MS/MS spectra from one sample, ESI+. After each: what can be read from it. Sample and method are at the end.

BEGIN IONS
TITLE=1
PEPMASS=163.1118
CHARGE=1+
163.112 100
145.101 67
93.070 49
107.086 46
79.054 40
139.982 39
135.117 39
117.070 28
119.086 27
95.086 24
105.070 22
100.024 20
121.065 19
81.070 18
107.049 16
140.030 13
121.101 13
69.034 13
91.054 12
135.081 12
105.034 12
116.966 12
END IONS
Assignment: Composition C11H15O+; not identified further. Retention 212 s.
Assigned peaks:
163.112 C11H15O+ precursor
145.101 C11H13+ loss of H2O
135.117 C10H15+ loss of CO
135.081 C9H11O+ loss of C2H4
121.101 C9H13+ loss of C2H2O
121.065 C8H9O+ loss of C3H6
119.086 C9H11+ loss of C2H4O
117.070 C9H9+ loss of C2H6O
107.086 C8H11+ loss of C3H4O
107.049 C7H7O+ loss of C4H8
105.070 C8H9+ loss of C3H6O
105.034 C7H5O+ loss of C4H10
95.086 C7H11+ loss of C4H4O
93.070 C7H9+ loss of C4H6O
91.054 C7H7+ loss of C4H8O
81.070 C6H9+ loss of C5H6O
79.054 C6H7+ loss of C5H8O
69.034 C4H5O+ loss of C7H10

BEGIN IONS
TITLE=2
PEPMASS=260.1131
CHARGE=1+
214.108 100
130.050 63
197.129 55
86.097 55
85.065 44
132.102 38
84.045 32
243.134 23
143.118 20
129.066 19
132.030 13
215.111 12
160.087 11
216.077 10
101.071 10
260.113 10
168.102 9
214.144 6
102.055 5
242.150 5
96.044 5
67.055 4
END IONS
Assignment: Ion C11H18NO6+, likely [M+H]+ of C11H17NO6; structure open. Retention 38 s.
Assigned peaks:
260.113 C11H18NO6+ precursor
214.108 C10H16NO4+ loss of CH2O2
168.102 C9H14NO2+ loss of C2H4O4
132.102 C6H14NO2+
132.030 C4H6NO4+
130.050 C5H8NO3+
102.055 C4H8NO2+
96.044 C5H6NO+
86.097 C5H12N+
85.065 C5H9O+
84.045 C4H6NO+
67.055 C5H7+

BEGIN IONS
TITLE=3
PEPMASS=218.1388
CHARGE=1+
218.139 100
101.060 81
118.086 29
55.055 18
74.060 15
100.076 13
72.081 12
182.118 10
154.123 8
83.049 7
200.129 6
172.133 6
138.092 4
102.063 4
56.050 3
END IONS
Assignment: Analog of 5-Aminovaleric acid betaine (C[N+](C)(C)CCCCC(=O)[O-]); mass difference +58.0055, +C2H2O2. Ion C10H20NO4+, neutral C10H19NO4. The scaffold is a hypothesis. Retention 22 s.
Assigned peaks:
218.139 C10H20NO4+ precursor
118.086 C5H12NO2+
101.060 C5H9O2+
83.049 C5H7O+
74.060 C3H8NO+
55.055 C4H7+

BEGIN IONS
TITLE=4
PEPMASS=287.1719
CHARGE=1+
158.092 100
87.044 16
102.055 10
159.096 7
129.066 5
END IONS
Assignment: Best ion formula, uncertain: C12H23N4O4+. This ion alone may not settle the call. Retention 39 s.
Assigned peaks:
158.092 C6H12N3O2+
129.066 C5H9N2O2+
102.055 C4H8NO2+
87.044 C4H7O2+

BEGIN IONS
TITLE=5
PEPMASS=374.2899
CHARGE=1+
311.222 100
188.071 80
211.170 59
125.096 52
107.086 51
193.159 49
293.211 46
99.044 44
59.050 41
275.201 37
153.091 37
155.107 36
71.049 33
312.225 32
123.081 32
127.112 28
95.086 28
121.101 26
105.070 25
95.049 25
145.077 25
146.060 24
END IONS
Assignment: Composition C20H40NO5+; not identified further. Retention 208 s.
Assigned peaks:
311.222 C18H31O4+ loss of C2H9NO
293.211 C18H29O3+ loss of C2H11NO2
275.201 C18H27O2+ loss of C2H13NO3
211.170 C13H23O2+
193.159 C13H21O+
155.107 C9H15O2+
153.091 C9H13O2+
127.112 C8H15O+
125.096 C8H13O+
123.081 C8H11O+
121.101 C9H13+
107.086 C8H11+
105.070 C8H9+
99.044 C5H7O2+
95.086 C7H11+
95.049 C6H7O+
71.049 C4H7O+
59.050 C3H7O+

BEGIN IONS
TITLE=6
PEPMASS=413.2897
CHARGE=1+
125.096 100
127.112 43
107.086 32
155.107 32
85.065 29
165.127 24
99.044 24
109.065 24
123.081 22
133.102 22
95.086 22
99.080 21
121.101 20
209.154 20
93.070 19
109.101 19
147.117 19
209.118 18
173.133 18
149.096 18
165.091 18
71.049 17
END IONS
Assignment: Best ion formula, uncertain: C23H41O6+. Retention 198 s.
Assigned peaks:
209.154 C13H21O2+
209.118 C12H17O3+
173.133 C13H17+
165.127 C11H17O+
165.091 C10H13O2+
155.107 C9H15O2+
149.096 C10H13O+
147.117 C11H15+
133.102 C10H13+
127.112 C8H15O+
125.096 C8H13O+
123.081 C8H11O+
121.101 C9H13+
109.101 C8H13+
109.065 C7H9O+
107.086 C8H11+
99.080 C6H11O+
99.044 C5H7O2+
95.086 C7H11+
93.070 C7H9+
85.065 C5H9O+
71.049 C4H7O+

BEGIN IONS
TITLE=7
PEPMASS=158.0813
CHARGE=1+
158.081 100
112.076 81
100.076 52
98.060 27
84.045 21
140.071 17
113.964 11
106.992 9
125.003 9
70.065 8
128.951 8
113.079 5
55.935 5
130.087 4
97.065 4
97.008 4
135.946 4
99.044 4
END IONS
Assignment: Ion C7H12NO3+, likely [M+H]+ of C7H11NO3; structure open. Retention 33 s.
Ranked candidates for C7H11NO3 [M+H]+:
1-ethyl-5-oxopyrrolidine-2-carboxylic acid, CCN1C(=O)CCC1C(=O)O (16%)
N-acetylproline, CC(=O)N1CCCC1C(=O)O (3%)
other (81%)
Assigned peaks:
158.081 C7H12NO3+ precursor
140.071 C7H10NO2+ loss of H2O
130.087 C6H12NO2+ loss of CO
112.076 C6H10NO+ loss of CH2O2
100.076 C5H10NO+ loss of C2H2O2
99.044 C5H7O2+ loss of C2H5NO
98.060 C5H8NO+ loss of C2H4O2
97.065 C6H9O+ loss of CH3NO2
84.045 C4H6NO+ loss of C3H6O2
70.065 C4H8N+ loss of C3H4O3

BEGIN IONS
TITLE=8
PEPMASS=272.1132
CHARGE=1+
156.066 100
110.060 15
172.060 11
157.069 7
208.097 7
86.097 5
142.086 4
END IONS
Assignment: Ion C12H18NO6+, likely [M+H]+ of C12H17NO6; structure open. Retention 79 s.
Assigned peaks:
208.097 C11H14NO3+ loss of CH2O2 + H2O
172.060 C7H10NO4+
156.066 C7H10NO3+
142.086 C7H12NO2+
110.060 C6H8NO+
86.097 C5H12N+

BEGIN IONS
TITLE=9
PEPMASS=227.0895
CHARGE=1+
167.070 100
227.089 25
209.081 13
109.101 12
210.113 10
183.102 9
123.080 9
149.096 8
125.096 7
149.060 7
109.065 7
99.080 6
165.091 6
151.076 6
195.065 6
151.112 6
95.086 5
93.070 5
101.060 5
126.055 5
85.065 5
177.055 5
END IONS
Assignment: Ion C9H16NaO5+, likely [M+Na]+ of C9H16O5; structure open. This ion alone may not settle the call. Retention 111 s.
Assigned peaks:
227.089 C9H16NaO5+ precursor
167.070 C9H11O3+ loss of H5NaO2
151.076 C9H11O2+ loss of H5NaO3
149.060 C9H9O2+ loss of H7NaO3
125.096 C8H13O+
123.080 C8H11O+
109.101 C8H13+
109.065 C7H9O+
101.060 C5H9O2+
99.080 C6H11O+
95.086 C7H11+
93.070 C7H9+
85.065 C5H9O+

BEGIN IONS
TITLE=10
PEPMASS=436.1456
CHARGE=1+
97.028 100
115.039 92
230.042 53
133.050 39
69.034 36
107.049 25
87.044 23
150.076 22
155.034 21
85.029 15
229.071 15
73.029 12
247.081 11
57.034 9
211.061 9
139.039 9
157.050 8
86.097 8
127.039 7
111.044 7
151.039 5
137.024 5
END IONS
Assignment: Composition C17H26NO12+; not identified further. Retention 119 s.
Assigned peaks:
247.081 C10H15O7+
230.042 C9H10O7+•
229.071 C10H13O6+
211.061 C10H11O5+
157.050 C7H9O4+
155.034 C7H7O4+
151.039 C8H7O3+
150.076 C5H12NO4+
139.039 C7H7O3+
137.024 C7H5O3+
133.050 C5H9O4+
127.039 C6H7O3+
115.039 C5H7O3+
111.044 C6H7O2+
107.049 C7H7O+
97.028 C5H5O2+
87.044 C4H7O2+
85.029 C4H5O2+
73.029 C3H5O2+
69.034 C4H5O+
57.034 C3H5O+

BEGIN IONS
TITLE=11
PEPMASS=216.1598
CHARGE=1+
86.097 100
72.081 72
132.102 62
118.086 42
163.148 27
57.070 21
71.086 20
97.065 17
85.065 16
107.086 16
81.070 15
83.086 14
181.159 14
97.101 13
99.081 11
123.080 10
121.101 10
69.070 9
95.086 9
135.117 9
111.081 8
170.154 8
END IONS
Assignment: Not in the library, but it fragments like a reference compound (CCCCCCCCC(=O)NC(CCC)C(=O)O) offset by -42.0470 = -C3H6. Ion C11H22NO3+, neutral C11H21NO3. Treat the relationship as a lead only. Retention 215 s.
Assigned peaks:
170.154 C10H20NO+ loss of CH2O2
132.102 C6H14NO2+ loss of C5H8O
123.080 C8H11O+ loss of C3H11NO2
121.101 C9H13+ loss of C2H9NO3
118.086 C5H12NO2+ loss of C6H10O
111.081 C7H11O+
107.086 C8H11+
99.081 C6H11O+
97.101 C7H13+
97.065 C6H9O+
95.086 C7H11+
86.097 C5H12N+
85.065 C5H9O+
83.086 C6H11+
81.070 C6H9+
72.081 C4H10N+
71.086 C5H11+
69.070 C5H9+
57.070 C4H9+

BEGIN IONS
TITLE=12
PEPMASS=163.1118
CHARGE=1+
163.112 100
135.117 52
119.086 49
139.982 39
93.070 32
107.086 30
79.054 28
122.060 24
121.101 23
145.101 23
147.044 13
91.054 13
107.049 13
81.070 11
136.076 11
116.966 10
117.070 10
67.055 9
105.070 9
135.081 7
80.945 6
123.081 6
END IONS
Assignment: Composition C11H15O+; not identified further. Retention 156 s.
Assigned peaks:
163.112 C11H15O+ precursor
145.101 C11H13+ loss of H2O
135.117 C10H15+ loss of CO
135.081 C9H11O+ loss of C2H4
123.081 C8H11O+ loss of C3H4
121.101 C9H13+ loss of C2H2O
119.086 C9H11+ loss of C2H4O
117.070 C9H9+ loss of C2H6O
107.086 C8H11+ loss of C3H4O
107.049 C7H7O+ loss of C4H8
105.070 C8H9+ loss of C3H6O
93.070 C7H9+ loss of C4H6O
91.054 C7H7+ loss of C4H8O
81.070 C6H9+ loss of C5H6O
79.054 C6H7+ loss of C5H8O
67.055 C5H7+ loss of C6H8O

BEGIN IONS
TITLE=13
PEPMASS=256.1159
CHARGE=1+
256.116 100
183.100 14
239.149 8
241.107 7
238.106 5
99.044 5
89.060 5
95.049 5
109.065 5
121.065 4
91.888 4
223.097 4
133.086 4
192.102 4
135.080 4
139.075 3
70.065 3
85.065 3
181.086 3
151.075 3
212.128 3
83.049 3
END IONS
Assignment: Ion C10H19NNaO5+, likely [M+Na]+ of C10H19NO5; structure open. Class: Carboxylic acids and derivatives. This ion alone may not settle the call. Retention 111 s.
Assigned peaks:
256.116 C10H19NNaO5+ precursor
238.106 C10H17NNaO4+ loss of H2O
183.100 C8H16NaO3+ loss of C2H3NO2
181.086 C10H13O3+ loss of H6NNaO2
151.075 C9H11O2+
139.075 C8H11O2+
135.080 C9H11O+
133.086 C6H13O3+
121.065 C8H9O+
109.065 C7H9O+
99.044 C5H7O2+
95.049 C6H7O+
89.060 C4H9O2+
85.065 C5H9O+
83.049 C5H7O+
70.065 C4H8N+

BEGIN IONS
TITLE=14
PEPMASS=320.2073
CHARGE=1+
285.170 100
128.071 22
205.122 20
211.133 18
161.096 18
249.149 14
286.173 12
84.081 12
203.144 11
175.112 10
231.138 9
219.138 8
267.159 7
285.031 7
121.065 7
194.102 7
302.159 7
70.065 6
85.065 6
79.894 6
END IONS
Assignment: Composition C15H30NO6+; not identified further. Retention 78 s.
Assigned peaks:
285.170 C15H25O5+ loss of H2O + NH3
267.159 C15H23O4+ loss of 2 H2O + NH3
249.149 C15H21O3+ loss of H9NO3
231.138 C15H19O2+ loss of H11NO4
219.138 C14H19O2+
211.133 C12H19O3+
205.122 C13H17O2+
203.144 C14H19O+
194.102 C7H16NO5+
175.112 C12H15O+
161.096 C11H13O+
121.065 C8H9O+
85.065 C5H9O+

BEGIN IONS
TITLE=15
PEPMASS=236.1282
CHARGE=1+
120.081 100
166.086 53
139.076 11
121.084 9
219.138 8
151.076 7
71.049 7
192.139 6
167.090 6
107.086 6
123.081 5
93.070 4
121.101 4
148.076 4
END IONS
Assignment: C13H17NO3, seen as [M+H]+. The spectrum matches Phe-C4:0, CCCC(=O)NC(Cc1ccccc1)C(=O)O (MSI level 2). Retention 202 s.
Assigned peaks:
166.086 C9H12NO2+ loss of C4H6O
139.076 C8H11O2+ loss of C5H7NO
123.081 C8H11O+
121.101 C9H13+
120.081 C8H10N+ phenylalanine immonium
107.086 C8H11+
93.070 C7H9+
71.049 C4H7O+

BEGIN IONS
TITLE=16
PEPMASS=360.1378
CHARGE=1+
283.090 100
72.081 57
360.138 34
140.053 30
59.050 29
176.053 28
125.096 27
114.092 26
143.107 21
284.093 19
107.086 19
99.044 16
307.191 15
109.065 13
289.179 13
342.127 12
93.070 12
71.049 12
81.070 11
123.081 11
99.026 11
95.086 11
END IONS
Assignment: Best ion formula, uncertain: C18H22N3O3S+. Retention 207 s.
Assigned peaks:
360.138 C18H22N3O3S+ precursor
342.127 C18H20N3O2S+ loss of H2O
283.090 C16H15N2OS+ loss of C2H7NO2
176.053 C10H10NS+
143.107 C8H15O2+
140.053 C7H10NS+
125.096 C8H13O+
123.081 C8H11O+
114.092 C6H12NO+
109.065 C7H9O+
107.086 C8H11+
99.044 C5H7O2+
99.026 C5H7S+
95.086 C7H11+
93.070 C7H9+
81.070 C6H9+
72.081 C4H10N+
71.049 C4H7O+
59.050 C3H7O+

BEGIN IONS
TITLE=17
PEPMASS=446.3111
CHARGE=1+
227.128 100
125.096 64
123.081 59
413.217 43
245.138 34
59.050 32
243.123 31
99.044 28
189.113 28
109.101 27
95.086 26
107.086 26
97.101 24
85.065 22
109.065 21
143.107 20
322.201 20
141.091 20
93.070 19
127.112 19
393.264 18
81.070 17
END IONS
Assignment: Ion C23H44NO7+, likely [M+NH4]+ of C23H40O7; structure open. Retention 229 s.
Assigned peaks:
393.264 C23H37O5+ loss of 2 H2O + NH3
245.138 C12H21O5+
243.123 C12H19O5+
227.128 C12H19O4+
189.113 C9H17O4+
143.107 C8H15O2+
141.091 C8H13O2+
127.112 C8H15O+
125.096 C8H13O+
123.081 C8H11O+
109.101 C8H13+
109.065 C7H9O+
107.086 C8H11+
99.044 C5H7O2+
97.101 C7H13+
95.086 C7H11+
93.070 C7H9+
85.065 C5H9O+
81.070 C6H9+
59.050 C3H7O+

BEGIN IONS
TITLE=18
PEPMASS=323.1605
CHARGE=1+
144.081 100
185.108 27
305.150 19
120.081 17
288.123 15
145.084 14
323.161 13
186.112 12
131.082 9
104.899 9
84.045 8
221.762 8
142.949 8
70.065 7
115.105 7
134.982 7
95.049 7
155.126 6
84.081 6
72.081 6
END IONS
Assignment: Ion C16H23N2O5+, likely [M+H]+ of C16H22N2O5; structure open. Retention 93 s.
Assigned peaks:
323.161 C16H23N2O5+ precursor
305.150 C16H21N2O4+ loss of H2O
288.123 C16H18NO4+ loss of H2O + NH3
185.108 C12H13N2+
144.081 C10H10N+
131.082 C5H11N2O2+
120.081 C8H10N+
95.049 C6H7O+
84.081 C5H10N+
84.045 C4H6NO+
72.081 C4H10N+
70.065 C4H8N+

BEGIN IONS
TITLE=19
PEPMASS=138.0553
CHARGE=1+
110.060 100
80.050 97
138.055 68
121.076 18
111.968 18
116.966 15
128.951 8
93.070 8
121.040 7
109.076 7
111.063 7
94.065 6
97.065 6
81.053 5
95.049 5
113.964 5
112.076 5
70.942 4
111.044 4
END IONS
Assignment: Composition C7H8NO2+; not identified further. Retention 41 s.
Assigned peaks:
138.055 C7H8NO2+ precursor
111.044 C6H7O2+ loss of HCN
110.060 C6H8NO+ loss of CO
95.049 C6H7O+ loss of HNCO
94.065 C6H8N+ loss of CO2
80.050 C5H6N+ loss of C2H2O2

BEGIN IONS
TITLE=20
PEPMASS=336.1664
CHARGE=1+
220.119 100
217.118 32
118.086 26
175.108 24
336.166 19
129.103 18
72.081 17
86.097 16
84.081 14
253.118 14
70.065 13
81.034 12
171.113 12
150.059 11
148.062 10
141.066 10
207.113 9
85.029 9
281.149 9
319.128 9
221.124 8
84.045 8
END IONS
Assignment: Ion C15H22N5O4+, likely [M+H]+ of C15H21N5O4; structure open. Retention 27 s.
Assigned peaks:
336.166 C15H22N5O4+ precursor
281.149 C14H21N2O4+ loss of CHN3
253.118 C12H17N2O4+ loss of C3H5N3
220.119 C10H14N5O+
217.118 C9H17N2O4+
207.113 C11H15N2O2+
175.108 C7H15N2O3+
171.113 C8H15N2O2+
141.066 C6H9N2O2+
129.103 C6H13N2O+
118.086 C5H12NO2+
86.097 C5H12N+
85.029 C4H5O2+
84.081 C5H10N+
84.045 C4H6NO+
81.034 C5H5O+
72.081 C4H10N+
70.065 C4H8N+

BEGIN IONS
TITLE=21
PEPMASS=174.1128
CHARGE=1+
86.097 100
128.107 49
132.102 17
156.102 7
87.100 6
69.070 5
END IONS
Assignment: [M+H]+ of N-acetyl-l-leucine (C8H15NO3); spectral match. CC(C)CC(NC(C)=O)C(=O)O Could also be N-Acetyl-D-allo-isoleucine (CCC(C)C(NC(C)=O)C(=O)O). Belongs to Organic acids and derivatives > Carboxylic acids and derivatives. Retention 138 s.
Assigned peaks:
156.102 C8H14NO2+ loss of H2O
132.102 C6H14NO2+ loss of C2H2O
128.107 C7H14NO+ loss of CH2O2
86.097 C5H12N+ loss of C3H4O3

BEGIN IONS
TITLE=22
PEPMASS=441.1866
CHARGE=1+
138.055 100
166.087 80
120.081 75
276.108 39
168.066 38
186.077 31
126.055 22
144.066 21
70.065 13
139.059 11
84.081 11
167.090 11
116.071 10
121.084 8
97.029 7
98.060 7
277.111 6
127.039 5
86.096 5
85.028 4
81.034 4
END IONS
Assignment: Ion C20H29N2O9+, likely [M+H]+ of C20H28N2O9; structure open. Retention 32 s.
Assigned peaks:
276.108 C11H18NO7+
186.077 C8H12NO4+
168.066 C8H10NO3+
166.087 C9H12NO2+
144.066 C6H10NO3+
138.055 C7H8NO2+
127.039 C6H7O3+
126.055 C6H8NO2+
120.081 C8H10N+
116.071 C5H10NO2+
98.060 C5H8NO+
97.029 C5H5O2+
86.096 C5H12N+
85.028 C4H5O2+
84.081 C5H10N+
81.034 C5H5O+
70.065 C4H8N+

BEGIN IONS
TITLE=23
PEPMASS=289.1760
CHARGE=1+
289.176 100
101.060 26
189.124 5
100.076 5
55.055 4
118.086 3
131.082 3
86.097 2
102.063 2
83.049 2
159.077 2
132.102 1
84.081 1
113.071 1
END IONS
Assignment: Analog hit: 5-Aminovaleric acid betaine | C[N+](C)(C)CCCCC(=O)[O-] | [M+H]+ | delta +129.0426 | +C5H7NO3. That gives C13H24N2O5 ([M+H]+). Treat the relationship as a lead only. Retention 45 s.
Assigned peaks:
289.176 C13H25N2O5+ precursor
189.124 C8H17N2O3+
101.060 C5H9O2+
83.049 C5H7O+
55.055 C4H7+

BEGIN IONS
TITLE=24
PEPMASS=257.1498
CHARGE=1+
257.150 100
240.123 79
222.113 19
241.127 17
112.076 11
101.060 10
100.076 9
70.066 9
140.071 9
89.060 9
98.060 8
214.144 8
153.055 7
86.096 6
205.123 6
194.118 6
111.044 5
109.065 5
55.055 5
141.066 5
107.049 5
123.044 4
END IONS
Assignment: Best ion formula, uncertain: C12H21N2O4+. Retention 81 s.
Assigned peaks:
257.150 C12H21N2O4+ precursor
240.123 C12H18NO4+ loss of NH3
222.113 C12H16NO3+ loss of H2O + NH3
214.144 C11H20NO3+ loss of HNCO
194.118 C11H16NO2+ loss of CH5NO2
153.055 C8H9O3+
141.066 C6H9N2O2+
140.071 C7H10NO2+
123.044 C7H7O2+
112.076 C6H10NO+
111.044 C6H7O2+
109.065 C7H9O+
107.049 C7H7O+
101.060 C5H9O2+
100.076 C5H10NO+
98.060 C5H8NO+
89.060 C4H9O2+
86.096 C5H12N+
70.066 C4H8N+
55.055 C4H7+

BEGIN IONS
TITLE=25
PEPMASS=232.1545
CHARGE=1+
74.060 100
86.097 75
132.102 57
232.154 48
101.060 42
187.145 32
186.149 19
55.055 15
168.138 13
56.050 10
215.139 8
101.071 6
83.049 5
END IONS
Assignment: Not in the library, but it fragments like Thr-Ile (CCC(C)C(NC(=O)C(N)C(C)O)C(=O)O) offset by -0.9952 = +CH -N. Ion C11H22NO4+, neutral C11H21NO4. The formula is firmer than the structure. Retention 33 s.
Assigned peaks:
232.154 C11H22NO4+ precursor
186.149 C10H20NO2+ loss of CH2O2
168.138 C10H18NO+ loss of CH2O2 + H2O
132.102 C6H14NO2+
101.060 C5H9O2+
86.097 C5H12N+
83.049 C5H7O+
74.060 C3H8NO+
56.050 C3H6N+
55.055 C4H7+

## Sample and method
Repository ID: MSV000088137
